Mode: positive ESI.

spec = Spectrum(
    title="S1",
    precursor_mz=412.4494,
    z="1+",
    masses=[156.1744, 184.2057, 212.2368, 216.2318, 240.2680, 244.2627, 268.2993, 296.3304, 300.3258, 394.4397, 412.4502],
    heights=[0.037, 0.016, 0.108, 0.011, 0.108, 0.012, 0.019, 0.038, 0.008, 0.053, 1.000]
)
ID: C27H58NO+; most likely C27H57NO as [M+H]+. No structure assigned. RT 53.4 min.
Assigned peaks: 412.4502 C27H58NO+ (precursor); 394.4397 C27H56N+ (loss of H2O); 300.3258 C19H42NO+; 296.3304 C20H42N+; 268.2993 C18H38N+; 244.2627 C15H34NO+; 240.2680 C16H34N+; 216.2318 C13H30NO+; 212.2368 C14H30N+; 184.2057 C12H26N+; 156.1744 C10H22N+

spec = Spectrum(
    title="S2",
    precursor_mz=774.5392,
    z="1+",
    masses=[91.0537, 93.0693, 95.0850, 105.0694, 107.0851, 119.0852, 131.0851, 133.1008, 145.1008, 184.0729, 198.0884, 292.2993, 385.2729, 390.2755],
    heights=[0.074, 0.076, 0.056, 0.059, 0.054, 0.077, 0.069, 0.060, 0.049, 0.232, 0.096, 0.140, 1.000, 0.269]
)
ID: PE O-40:8, C45H76NO7P, [M+H]+ (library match). RT 55.9 min.
Assigned peaks: 390.2755 C20H41NO4P+; 385.2729 C25H37O3+; 292.2993 C20H38N+; 198.0884 C6H17NO4P+; 184.0729 C5H15NO4P+; 145.1008 C11H13+; 133.1008 C10H13+; 131.0851 C10H11+; 119.0852 C9H11+; 107.0851 C8H11+; 105.0694 C8H9+; 95.0850 C7H11+; 93.0693 C7H9+; 91.0537 C7H7+

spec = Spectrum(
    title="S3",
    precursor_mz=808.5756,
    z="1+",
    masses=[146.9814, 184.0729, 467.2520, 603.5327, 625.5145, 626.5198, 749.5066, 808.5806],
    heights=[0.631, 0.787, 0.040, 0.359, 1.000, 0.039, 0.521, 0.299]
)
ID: Level 3: C44H84NO8P | [M+Na]+ | PC 36:2 or isomer. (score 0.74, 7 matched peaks). RT 56.9 min.
Assigned peaks: 808.5806 C44H84NNaO8P+ (precursor); 749.5066 C41H75NaO8P+ (loss of C3H9N); 146.9814 C2H5NaO4P+

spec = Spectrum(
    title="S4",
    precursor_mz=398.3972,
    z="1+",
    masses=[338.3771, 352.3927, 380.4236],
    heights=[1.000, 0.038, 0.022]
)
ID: C25H52NO2+; most likely C25H51NO2 as [M+H]+. No structure assigned. RT 58.1 min.
Assigned peaks: 338.3771 C23H48N+ (loss of C2H4O2)

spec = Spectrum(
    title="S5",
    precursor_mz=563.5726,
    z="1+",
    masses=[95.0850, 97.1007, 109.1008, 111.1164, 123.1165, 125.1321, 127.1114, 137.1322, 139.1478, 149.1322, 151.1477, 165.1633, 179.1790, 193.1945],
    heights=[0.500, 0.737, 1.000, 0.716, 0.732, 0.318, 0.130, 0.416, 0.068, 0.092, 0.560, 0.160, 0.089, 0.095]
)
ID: The ion is C38H75O2+. RT 58.2 min.
Assigned peaks: 193.1945 C14H25+; 179.1790 C13H23+; 165.1633 C12H21+; 151.1477 C11H19+; 149.1322 C11H17+; 139.1478 C10H19+; 137.1322 C10H17+; 127.1114 C8H15O+; 125.1321 C9H17+; 123.1165 C9H15+; 111.1164 C8H15+; 109.1008 C8H13+; 97.1007 C7H13+; 95.0850 C7H11+

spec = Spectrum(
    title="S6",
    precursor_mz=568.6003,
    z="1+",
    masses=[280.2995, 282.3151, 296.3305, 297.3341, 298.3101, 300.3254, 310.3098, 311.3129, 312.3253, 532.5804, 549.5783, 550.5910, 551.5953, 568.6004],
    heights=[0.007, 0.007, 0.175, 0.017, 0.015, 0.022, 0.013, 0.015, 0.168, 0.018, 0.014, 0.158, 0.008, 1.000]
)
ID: C37H78NO2+; most likely C37H77NO2 as [M+H]+. No structure assigned. RT 58.3 min.
Possible structures for C37H77NO2 [M+H]+ (probability): 1-[2-hydroxyoctadecyl(methyl)amino]octadecan-2-ol, CCCCCCCCCCCCCCCCC(O)CN(C)CC(O)CCCCCCCCCCCCCCCC: 0.41; CCCCCCCCCCCCCCCCCC[N+](C)([O-])CC(O)CCCCCCCCCCCCCCCC (in silico): 0.06; none of these: 0.53
Assigned peaks: 568.6004 C37H78NO2+ (precursor); 550.5910 C37H76NO+ (loss of H2O); 532.5804 C37H74N+ (loss of 2 H2O); 312.3253 C20H42NO+; 310.3098 C20H40NO+; 300.3254 C19H42NO+; 298.3101 C19H40NO+; 296.3305 C20H42N+; 282.3151 C19H40N+; 280.2995 C19H38N+

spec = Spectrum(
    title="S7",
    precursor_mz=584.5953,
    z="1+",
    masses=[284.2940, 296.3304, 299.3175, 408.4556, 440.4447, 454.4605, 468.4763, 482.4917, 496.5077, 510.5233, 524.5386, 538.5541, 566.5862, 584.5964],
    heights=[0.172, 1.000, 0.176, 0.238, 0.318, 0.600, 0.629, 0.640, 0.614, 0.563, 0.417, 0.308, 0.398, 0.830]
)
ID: Best ion formula, uncertain: C37H78NO3+. RT 58.3 min.
Assigned peaks: 584.5964 C37H78NO3+ (precursor); 566.5862 C37H76NO2+ (loss of H2O); 538.5541 C35H72NO2+ (loss of C2H6O); 524.5386 C34H70NO2+ (loss of C3H8O); 510.5233 C33H68NO2+ (loss of C4H10O); 496.5077 C32H66NO2+ (loss of C5H12O); 482.4917 C31H64NO2+; 468.4763 C30H62NO2+; 454.4605 C29H60NO2+; 440.4447 C28H58NO2+; 408.4556 C28H58N+; 296.3304 C20H42N+; 284.2940 C18H38NO+

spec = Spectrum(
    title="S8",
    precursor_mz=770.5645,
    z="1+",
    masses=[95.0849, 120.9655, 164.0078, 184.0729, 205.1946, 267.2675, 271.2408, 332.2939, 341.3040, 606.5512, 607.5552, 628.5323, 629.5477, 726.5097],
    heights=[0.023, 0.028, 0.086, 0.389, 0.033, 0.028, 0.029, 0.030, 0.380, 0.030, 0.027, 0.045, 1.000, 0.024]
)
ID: The ion is C43H81NO8P+. RT 59.7 min.
Assigned peaks: 629.5477 C41H73O4+; 341.3040 C21H41O3+; 184.0729 C5H15NO4P+

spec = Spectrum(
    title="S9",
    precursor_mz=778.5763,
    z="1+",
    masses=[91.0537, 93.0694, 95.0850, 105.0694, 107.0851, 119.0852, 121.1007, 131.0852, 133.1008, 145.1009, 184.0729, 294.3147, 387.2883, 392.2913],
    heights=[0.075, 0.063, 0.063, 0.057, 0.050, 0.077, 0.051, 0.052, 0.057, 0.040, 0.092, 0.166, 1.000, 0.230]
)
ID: The ion is C45H81NO7P+. RT 59.9 min.
Assigned peaks: 392.2913 C20H43NO4P+; 387.2883 C25H39O3+; 294.3147 C20H40N+; 184.0729 C5H15NO4P+; 133.1008 C10H13+; 131.0852 C10H11+; 121.1007 C9H13+; 119.0852 C9H11+; 107.0851 C8H11+; 105.0694 C8H9+; 95.0850 C7H11+; 93.0694 C7H9+; 91.0537 C7H7+

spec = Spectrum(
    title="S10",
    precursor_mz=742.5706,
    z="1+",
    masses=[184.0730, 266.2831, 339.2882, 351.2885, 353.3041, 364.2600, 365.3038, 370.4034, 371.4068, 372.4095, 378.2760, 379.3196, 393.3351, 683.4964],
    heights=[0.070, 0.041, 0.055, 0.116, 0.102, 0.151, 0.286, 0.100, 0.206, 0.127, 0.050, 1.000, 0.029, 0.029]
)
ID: C42H81NO7P+; most likely C42H80NO7P as [M+H]+. No structure assigned. Likely class: Glycerophospholipids. RT 60.6 min.
Assigned peaks: 379.3196 C24H43O3+; 370.4034 C24H52NO+; 365.3038 C23H41O3+; 364.2600 C18H39NO4P+; 353.3041 C22H41O3+; 351.2885 C22H39O3+; 339.2882 C21H39O3+; 266.2831 C18H36N+; 184.0730 C5H15NO4P+

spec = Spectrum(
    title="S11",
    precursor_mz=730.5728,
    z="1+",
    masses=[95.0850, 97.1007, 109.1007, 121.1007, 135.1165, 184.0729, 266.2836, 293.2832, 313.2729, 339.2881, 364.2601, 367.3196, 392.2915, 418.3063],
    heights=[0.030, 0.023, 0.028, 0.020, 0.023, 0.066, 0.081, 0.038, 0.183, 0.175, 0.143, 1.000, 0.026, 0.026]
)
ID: The ion is C41H81NO7P+. RT 60.9 min.
Assigned peaks: 367.3196 C23H43O3+; 364.2601 C18H39NO4P+; 339.2881 C21H39O3+; 313.2729 C19H37O3+; 266.2836 C18H36N+; 184.0729 C5H15NO4P+

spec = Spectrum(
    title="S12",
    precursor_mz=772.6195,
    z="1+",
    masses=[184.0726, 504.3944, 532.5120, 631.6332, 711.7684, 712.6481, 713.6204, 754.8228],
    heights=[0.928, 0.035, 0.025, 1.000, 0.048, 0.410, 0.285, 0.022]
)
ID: Level 3: PC O-36:2 | C44H86NO7P | [M+H]+. RT 61.3 min.
Assigned peaks: 713.6204 C43H86O5P+ (loss of CHNO2); 184.0726 C5H15NO4P+

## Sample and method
Organism or sample type: Homo sapiens
MS platform: LTQ Orbitrap Velos
Sample metadata: method: lipidomics, positive mode, HSS T3 column, LTQ Orbitrap Velos; treatment: mock infection; material: primary human microvascular endothelial cells; extract: MPLEx chloroform phase (lipids); time: 0 h
Data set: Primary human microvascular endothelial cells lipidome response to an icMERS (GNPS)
